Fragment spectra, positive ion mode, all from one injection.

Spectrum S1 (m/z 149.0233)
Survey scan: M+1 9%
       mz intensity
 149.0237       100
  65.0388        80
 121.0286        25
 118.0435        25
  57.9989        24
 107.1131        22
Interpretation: Main product ions: 121.0286 C7H5O2+, 65.0388 C5H5+. Composition C8H5O3+; not identified further. May be an in-source fragment. RT = 918 s Energy setting: 35.

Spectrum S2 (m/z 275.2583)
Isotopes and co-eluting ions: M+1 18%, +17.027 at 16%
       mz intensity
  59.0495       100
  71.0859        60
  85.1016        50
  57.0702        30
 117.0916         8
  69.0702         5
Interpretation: Fragment formulas: 71.0859 C5H11+, 59.0495 C3H7O+. C16H35O3+; most likely C16H34O3 as [M+H]+. No structure assigned. RT = 920 s Energy setting: 35.
Candidates for C16H34O3 [M+H]+, with the chance of each: 1-(1-decoxypropan-2-yloxy)propan-2-ol, CCCCCCCCCCOCC(C)OCC(C)O, p=0.11; CC(C)CCCC(C)CCOCC(C)OCC(C)O (in silico), p=0.08; not listed, p=0.81

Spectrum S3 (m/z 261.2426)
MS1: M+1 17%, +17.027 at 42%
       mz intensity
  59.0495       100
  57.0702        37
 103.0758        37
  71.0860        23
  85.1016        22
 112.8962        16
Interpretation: Fragments: 59.0495 C3H7O+, 57.0702 C4H9+. C15H33O3+; most likely C15H32O3 as [M+H]+. No structure assigned. RT = 921 s Energy setting: 35.
Candidates for C15H32O3 [M+H]+, with the chance of each: 1-[2-(2-methoxyethoxy)ethoxy]decane, CCCCCCCCCCOCCOCCOC, p=0.45; not listed, p=0.55

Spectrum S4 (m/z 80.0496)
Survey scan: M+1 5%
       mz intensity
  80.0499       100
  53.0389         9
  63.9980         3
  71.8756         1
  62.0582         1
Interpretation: Composition C5H6N+; not identified further. May be an in-source fragment. RT = 921 s Energy setting: 35.

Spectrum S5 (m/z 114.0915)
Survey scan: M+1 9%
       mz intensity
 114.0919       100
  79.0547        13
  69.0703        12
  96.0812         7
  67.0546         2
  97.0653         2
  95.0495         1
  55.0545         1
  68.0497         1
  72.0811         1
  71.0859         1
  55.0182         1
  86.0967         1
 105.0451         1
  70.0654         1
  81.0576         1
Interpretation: Main product ions: 96.0812 C6H10N+, 79.0547 C6H7+, 69.0703 C5H9+. Composition C6H12NO+; not identified further. RT = 922 s Energy setting: 35.

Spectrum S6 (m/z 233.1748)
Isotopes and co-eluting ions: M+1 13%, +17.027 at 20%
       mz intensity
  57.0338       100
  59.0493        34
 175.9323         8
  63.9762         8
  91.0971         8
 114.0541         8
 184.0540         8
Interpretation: Fragment formulas: 59.0493 C3H7O+, 57.0338 C3H5O+. Composition C12H25O4+; not identified further. RT = 922 s Energy setting: 35.
Candidates, with the chance of each: CC=COCC(C)OCC(C)OCC(C)O as [M+H]+, p=0.05; Tetrapropylene glycol, CC(O)COC(C)COC(C)COC(C)CO as [M+H-H2O]+, p=0.04; CC=COC(C)COCC(C)OCC(C)O as [M+H]+ (in silico), p=0.03; not listed, p=0.88

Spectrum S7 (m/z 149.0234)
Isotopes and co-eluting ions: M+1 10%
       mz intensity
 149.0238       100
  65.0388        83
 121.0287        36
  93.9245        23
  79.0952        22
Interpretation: Peaks explained: 121.0287 C7H5O2+, 65.0388 C5H5+. Composition C8H5O3+; not identified further. RT = 923 s Energy setting: 35.

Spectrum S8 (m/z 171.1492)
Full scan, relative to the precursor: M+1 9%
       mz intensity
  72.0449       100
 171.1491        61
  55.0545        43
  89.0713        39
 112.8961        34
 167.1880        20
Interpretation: Fragments: 89.0713 C3H9N2O+, 72.0449 C3H6NO+, 55.0545 C4H7+. C9H19N2O+; most likely C9H18N2O as [M+H]+. No structure assigned. RT = 923 s Energy setting: 35.
Candidates for C9H18N2O [M+H]+, with the chance of each: 3-Cyclohexyl-1,1-dimethylurea, CN(C)C(=O)NC1CCCCC1, p=0.25; not listed, p=0.75

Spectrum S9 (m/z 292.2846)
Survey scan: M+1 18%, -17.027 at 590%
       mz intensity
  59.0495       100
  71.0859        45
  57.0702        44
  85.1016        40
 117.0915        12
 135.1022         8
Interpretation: Fragment formulas: 71.0859 C5H11+, 59.0495 C3H7O+. C16H38NO3+; most likely C16H34O3 as [M+NH4]+. No structure assigned. RT = 924 s Energy setting: 35.

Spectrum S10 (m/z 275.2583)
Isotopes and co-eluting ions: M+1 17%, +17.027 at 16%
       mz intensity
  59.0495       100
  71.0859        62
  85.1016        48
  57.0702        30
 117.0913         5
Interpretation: Peaks explained: 117.0913 C6H13O2+, 85.1016 C6H13+, 71.0859 C5H11+, 59.0495 C3H7O+, 57.0702 C4H9+. C16H35O3+; most likely C16H34O3 as [M+H]+. No structure assigned. RT = 926 s Energy setting: 35.
Candidates for C16H34O3 [M+H]+, with the chance of each: 1-(1-decoxypropan-2-yloxy)propan-2-ol, CCCCCCCCCCOCC(C)OCC(C)O, p=0.11; CC(C)CCCC(C)CCOCC(C)OCC(C)O (in silico), p=0.08; not listed, p=0.81

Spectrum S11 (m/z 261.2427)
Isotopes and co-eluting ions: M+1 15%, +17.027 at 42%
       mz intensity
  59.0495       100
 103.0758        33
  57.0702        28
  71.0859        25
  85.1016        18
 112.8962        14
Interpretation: Fragment formulas: 103.0758 C5H11O2+, 59.0495 C3H7O+. C15H33O3+; most likely C15H32O3 as [M+H]+. No structure assigned. RT = 926 s Energy setting: 35.
Candidates for C15H32O3 [M+H]+, with the chance of each: 1-[2-(2-methoxyethoxy)ethoxy]decane, CCCCCCCCCCOCCOCCOC, p=0.45; not listed, p=0.55

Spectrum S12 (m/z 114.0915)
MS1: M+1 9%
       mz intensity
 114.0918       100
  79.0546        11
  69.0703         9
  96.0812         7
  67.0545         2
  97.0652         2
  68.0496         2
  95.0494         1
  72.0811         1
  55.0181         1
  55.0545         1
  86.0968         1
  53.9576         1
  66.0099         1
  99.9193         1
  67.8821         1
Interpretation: Fragment formulas: 96.0812 C6H10N+, 79.0546 C6H7+, 69.0703 C5H9+, 67.0545 C5H7+. Composition C6H12NO+; not identified further. RT = 927 s Energy setting: 35.

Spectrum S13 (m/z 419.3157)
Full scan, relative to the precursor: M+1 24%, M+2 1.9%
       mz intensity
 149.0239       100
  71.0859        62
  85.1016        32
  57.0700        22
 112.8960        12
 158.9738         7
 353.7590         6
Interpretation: Fragment formulas: 149.0239 C8H5O3+, 85.1016 C6H13+, 71.0859 C5H11+. Precursor ion composition C26H43O4+; no structure assigned. RT = 928 s Energy setting: 35.

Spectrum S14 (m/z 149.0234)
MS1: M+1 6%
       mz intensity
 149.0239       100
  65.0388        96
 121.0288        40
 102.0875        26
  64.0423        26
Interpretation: Peaks explained: 121.0288 C7H5O2+, 65.0388 C5H5+. Composition C8H5O3+; not identified further. RT = 929 s Energy setting: 35.

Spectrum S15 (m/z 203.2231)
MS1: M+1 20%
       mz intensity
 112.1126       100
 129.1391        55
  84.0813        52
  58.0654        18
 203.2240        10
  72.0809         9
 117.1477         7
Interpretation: Main product ions: 129.1391 C7H17N2+, 84.0813 C5H10N+, 58.0654 C3H8N+. Level 2: Spermine | C10H26N4 | [M+H]+ | NCCCNCCCCNCCCN. RT = 929 s Energy setting: 35.

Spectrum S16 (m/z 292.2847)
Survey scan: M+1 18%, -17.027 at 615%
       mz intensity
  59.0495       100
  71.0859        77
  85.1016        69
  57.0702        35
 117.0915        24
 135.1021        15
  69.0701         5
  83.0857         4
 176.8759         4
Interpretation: Assigned ions: 71.0859 C5H11+, 59.0495 C3H7O+. C16H38NO3+; most likely C16H34O3 as [M+NH4]+. No structure assigned. RT = 929 s Energy setting: 35.

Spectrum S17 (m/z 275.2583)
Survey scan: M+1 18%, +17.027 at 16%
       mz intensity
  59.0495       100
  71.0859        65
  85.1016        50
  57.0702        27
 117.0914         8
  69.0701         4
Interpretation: Main product ions: 85.1016 C6H13+, 71.0859 C5H11+, 59.0495 C3H7O+. C16H35O3+; most likely C16H34O3 as [M+H]+. No structure assigned. RT = 931 s Energy setting: 35.
Candidates for C16H34O3 [M+H]+, with the chance of each: 1-(1-decoxypropan-2-yloxy)propan-2-ol, CCCCCCCCCCOCC(C)OCC(C)O, p=0.11; CC(C)CCCC(C)CCOCC(C)OCC(C)O (in silico), p=0.08; not listed, p=0.81

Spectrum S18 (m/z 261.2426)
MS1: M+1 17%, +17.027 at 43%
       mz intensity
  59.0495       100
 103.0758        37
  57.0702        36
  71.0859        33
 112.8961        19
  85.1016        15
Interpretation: Assigned ions: 103.0758 C5H11O2+, 85.1016 C6H13+, 71.0859 C5H11+, 59.0495 C3H7O+, 57.0702 C4H9+. C15H33O3+; most likely C15H32O3 as [M+H]+. No structure assigned. Likely class: Organooxygen compounds. RT = 931 s Energy setting: 35.
Candidates for C15H32O3 [M+H]+, with the chance of each: 1-[2-(2-methoxyethoxy)ethoxy]decane, CCCCCCCCCCOCCOCCOC, p=0.45; not listed, p=0.55

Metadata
Source: Vibrio cholerae
Instrument: Thermo Fusion Orbitrap
Sample: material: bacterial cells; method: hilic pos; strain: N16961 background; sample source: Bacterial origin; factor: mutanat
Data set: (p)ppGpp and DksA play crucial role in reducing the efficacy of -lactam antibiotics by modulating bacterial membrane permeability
